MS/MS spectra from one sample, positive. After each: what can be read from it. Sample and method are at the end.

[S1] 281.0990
69.070 10 C5H9+
83.085 9 C6H11+
95.085 9
97.101 10
120.065 12 C4H10NO3+
136.062 100 C5H6N5+
162.041 69 C6H4N5O+
238.041 9
245.226 7
281.098 16 precursor
Result: Ion C10H13N6O4+, likely [M+H]+ of C10H12N6O4; structure open. It comes off at 0.8 min.
Chance of each structure for C10H12N6O4 [M+H]+: 3-hydroxy-2-(7H-purin-6-ylcarbamoylamino)butanoic acid, CC(O)C(NC(=O)Nc1ncnc2nc[nH]c12)C(=O)O: 0.47; none of these: 0.53

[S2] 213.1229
57.070 58 C4H9+
112.075 23 C6H10NO+
127.969 43
139.050 99 C6H7N2O2+ loss of C4H10O
151.072 54
152.107 30 C9H14NO+ loss of CH3NO2
172.096 77 C8H14NO3+ loss of C2H3N
177.102 31 C10H13N2O+ loss of 2 H2O
195.113 100 C10H15N2O2+ loss of H2O
213.123 90 precursor
Result: Ion formula C10H17N2O3+; adduct and structure open. It comes off at 0.9 min.

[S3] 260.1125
69.070 8 C5H9+
130.086 19 C6H12NO2+
177.091 14
196.096 64 C10H14NO3+ loss of CH2O2 + H2O
199.096 27 C10H15O4+ loss of CH3NO2
205.085 13
214.107 100 C10H16NO4+ loss of CH2O2
216.123 9 C10H18NO4+ loss of CO2
217.085 8
260.113 7 precursor
Result: Ion C11H18NO6+, likely [M+H]+ of C11H17NO6; structure open. It comes off at 1.2 min.

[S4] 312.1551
70.065 73 C4H8N+
84.044 98 C4H6NO+
101.071 57 C4H9N2O+
183.113 100 C9H15N2O2+
184.096 73 C9H14NO3+
236.091 74 C12H14NO4+ loss of C2H8N2O
249.159 70
278.101 56
293.210 57
312.155 93 precursor
Result: Ion formula C14H22N3O5+; adduct and structure open. It comes off at 1.5 min.

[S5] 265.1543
72.081 3 C4H10N+ valine immonium
118.086 3 C5H12NO2+ from *NC(C(=O)O)C(C)C
120.081 100 C8H10N+ phenylalanine immonium
121.084 5
206.067 13
219.149 3 C13H19N2O+ loss of CH2O2
223.094 11
224.097 3
265.155 8 precursor
Result: [M+H]+ of Phenylalanylvaline (C14H20N2O3); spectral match. CC(C)C(NC(=O)C(N)Cc1ccccc1)C(=O)O. It comes off at 1.5 min.

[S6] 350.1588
140.034 11 C6H6NO3+
177.091 13 C11H13O2+
242.069 19
250.122 21 C17H16NO+
260.080 19
278.117 28 C18H16NO2+ loss of H8O4
296.127 35 C18H18NO3+ loss of 3 H2O
304.070 24
314.138 52 C18H20NO4+ loss of 2 H2O
332.148 100 C18H22NO5+ loss of H2O
Result: Ion C18H24NO6+, likely [M+H]+ of C18H23NO6; structure open. It comes off at 2.2 min.

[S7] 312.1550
87.055 65 C3H7N2O+
152.107 22 C9H14NO+
156.102 7 C8H14NO2+
169.133 13 C9H17N2O+
180.101 8 C10H14NO2+
197.128 100 C10H17N2O2+
221.128 10 C12H17N2O2+ loss of C2H5NO3
249.125 9
295.128 12 C14H19N2O5+ loss of NH3
312.154 63 precursor
Result: Ion formula C14H22N3O5+; adduct and structure open. It comes off at 2.3 min.

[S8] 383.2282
84.081 23 C5H10N+
129.102 5 C6H13N2O+
130.086 7 C6H12NO2+
147.112 7 C6H15N2O2+
180.102 6 C10H14NO2+
209.128 100 C11H17N2O2+
210.132 7
237.123 53 C12H17N2O3+
263.175 21 C15H23N2O2+
383.228 85 precursor
Result: Ion C18H31N4O5+, likely [M+H]+ of C18H30N4O5; structure open. Likely class: Carboxylic acids and derivatives. It comes off at 2.4 min.

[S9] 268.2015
70.065 9 C4H8N+
72.081 100 C4H10N+
138.091 8 C8H12NO+
158.096 7 C11H12N+
167.997 14
197.128 22 C10H17N2O2+ loss of C4H9N
204.101 11
236.128 9
251.175 57 C14H23N2O2+ loss of NH3
268.201 89 precursor
Result: Ion C14H26N3O2+, likely [M+H]+ of C14H25N3O2; structure open. It comes off at 2.4 min.

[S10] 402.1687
56.050 32 C3H6N+
88.021 52 C3H6NS+
134.027 49 C4H8NO2S+
178.122 16 C11H16NO+
198.112 56 C10H16NO3+
223.144 98 C12H19N2O2+
269.131 31 C13H21N2O2S+
301.121 42 C13H21N2O4S+
313.121 52 C14H21N2O4S+ loss of C3H7NO2
402.168 100 precursor
Result: Ion C17H28N3O6S+, likely [M+H]+ of C17H27N3O6S; structure open. It comes off at 2.5 min.

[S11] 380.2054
86.096 2 C5H12N+
132.081 2 C9H10N+
136.076 2 C8H10NO+
161.120 4 C11H15N+•
235.144 2
316.189 6 C19H26NO3+ loss of CH2O2 + H2O
334.201 30 C19H28NO4+ loss of CH2O2
335.204 4
362.196 10 C20H28NO5+ loss of H2O
380.206 100 precursor
Result: Ion C20H30NO6+, likely [M+H]+ of C20H29NO6; structure open. It comes off at 2.6 min.

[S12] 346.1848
161.059 40 C10H9O2+
179.070 27 C10H11O3+
200.128 22 C10H18NO3+
257.117 24 C16H17O3+ loss of H11NO4
275.127 100 C16H19O4+ loss of H9NO3
281.149 35
293.138 56 C16H21O5+ loss of 2 H2O + NH3
305.135 47
311.148 74 C16H23O6+ loss of H2O + NH3
329.159 25 C16H25O7+ loss of NH3
Result: Ion formula C16H28NO7+; adduct and structure open. It comes off at 2.6 min.

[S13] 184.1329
67.054 8 C5H7+
81.070 33 C6H9+
121.101 15
123.117 46 C9H15+ loss of CH3NO2
124.075 9 C7H10NO+ loss of C3H8O
139.075 8 C8H11O2+ loss of C2H7N
166.122 100 C10H16NO+ loss of H2O
167.106 9 C10H15O2+ loss of NH3
167.125 7
184.133 46 precursor
Result: Ion formula C10H18NO2+; adduct and structure open. It comes off at 2.6 min.

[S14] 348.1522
123.053 98 C4H8N2NaO+
152.070 10 C8H10NO2+
204.099 11 C10H15NNaO2+
213.979 9
266.010 11
284.021 10
304.162 100 C14H23N3NaO3+ loss of CO2
305.166 10
307.037 11
348.151 66 precursor
Result: Ion C15H23N3NaO5+, likely [M+Na]+ of C15H23N3O5; structure open. It comes off at 2.6 min.

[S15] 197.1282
124.112 7 C8H14N+ loss of C2H3NO2
140.058 9 C6H8N2O2+•
152.107 83 C9H14NO+ loss of CH3NO
153.091 6 C9H13O2+ loss of CH4N2
153.110 4
153.138 7 C9H17N2+ loss of CO2
156.102 5 C8H14NO2+ loss of C2H3N
169.133 30 C9H17N2O+ loss of CO
180.101 6 C10H14NO2+ loss of NH3
197.128 100 precursor
Result: Ion formula C10H17N2O2+; adduct and structure open. It comes off at 2.8 min.

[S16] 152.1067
79.054 19 C6H7+ loss of C3H7NO
81.070 16 C6H9+ loss of C3H5NO
88.004 13
96.081 31 C6H10N+ loss of C3H4O
107.085 55 C8H11+ loss of CH3NO
110.060 84 C6H8NO+ loss of C3H6
111.044 43
124.112 86 C8H14N+ loss of CO
125.060 19
152.107 100 precursor
Result: Ion formula C9H14NO+; adduct and structure open. It comes off at 2.8 min.

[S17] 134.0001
70.029 15 C3H4NO+ loss of CHClO
79.054 4
98.023 23 C4H4NO2+ loss of HCl
99.027 1
105.070 1
106.065 2
107.049 1
116.974 8 C4H2ClO2+ loss of NH3
125.059 1
134.000 100 precursor
Result: Tentative composition C4H5ClNO2+. It comes off at 3.0 min.

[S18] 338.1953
123.042 6
161.096 11 C11H13O+
177.127 5 C12H17O+
179.106 19 C11H15O2+
284.163 10 C18H22NO2+ loss of 3 H2O
301.143 7
302.175 26 C18H24NO3+ loss of 2 H2O
319.153 7
320.186 19 C18H26NO4+ loss of H2O
338.196 100 precursor
Result: Ion formula C18H28NO5+; adduct and structure open. It comes off at 3.0 min.
Chance of each structure for C18H24O5 [M+NH4]+: a Zearalenol, CC1CCCC(O)CCCC=Cc2cc(O)cc(O)c2C(=O)O1: 0.18; Zearalanone, CC1CCCC(=O)CCCCCc2cc(O)cc(O)c2C(=O)O1: 0.06; none of these: 0.76

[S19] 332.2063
141.054 52 C7H9O3+
163.072 8
191.106 26
193.086 23
233.153 9 C15H21O2+ loss of CH9NO4
261.148 9 C16H21O3+ loss of H9NO3
279.158 33 C16H23O4+ loss of 2 H2O + NH3
297.169 100 C16H25O5+ loss of H2O + NH3
298.172 10
315.134 9
Result: Ion C16H30NO6+, likely [M+NH4]+ of C16H26O6; structure open. It comes off at 3.4 min.

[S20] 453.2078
251.175 4
305.172 2 C16H26NaO4+
321.166 4 C16H26NaO5+
333.167 3 C17H26NaO5+
335.182 3 C17H28NaO5+
373.198 3 C20H30NaO5+ loss of CH4O4
417.187 14
435.197 46 C21H32NaO8+ loss of H2O
436.201 8
453.207 100 precursor
Result: Ion C21H34NaO9+, likely [M+Na]+ of C21H34O9; structure open. It comes off at 3.4 min.

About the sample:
Species: Alternaria
Acquired on: Q Exactive
Preparation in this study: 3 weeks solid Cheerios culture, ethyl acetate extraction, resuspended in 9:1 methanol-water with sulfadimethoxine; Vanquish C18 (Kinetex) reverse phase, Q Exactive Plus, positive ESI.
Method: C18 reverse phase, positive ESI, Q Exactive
Extract: ethyl acetate
Time: 3 weeks
Material: fungal culture extract
Study: Chemical and Genetic Fungal Diversity
Accession: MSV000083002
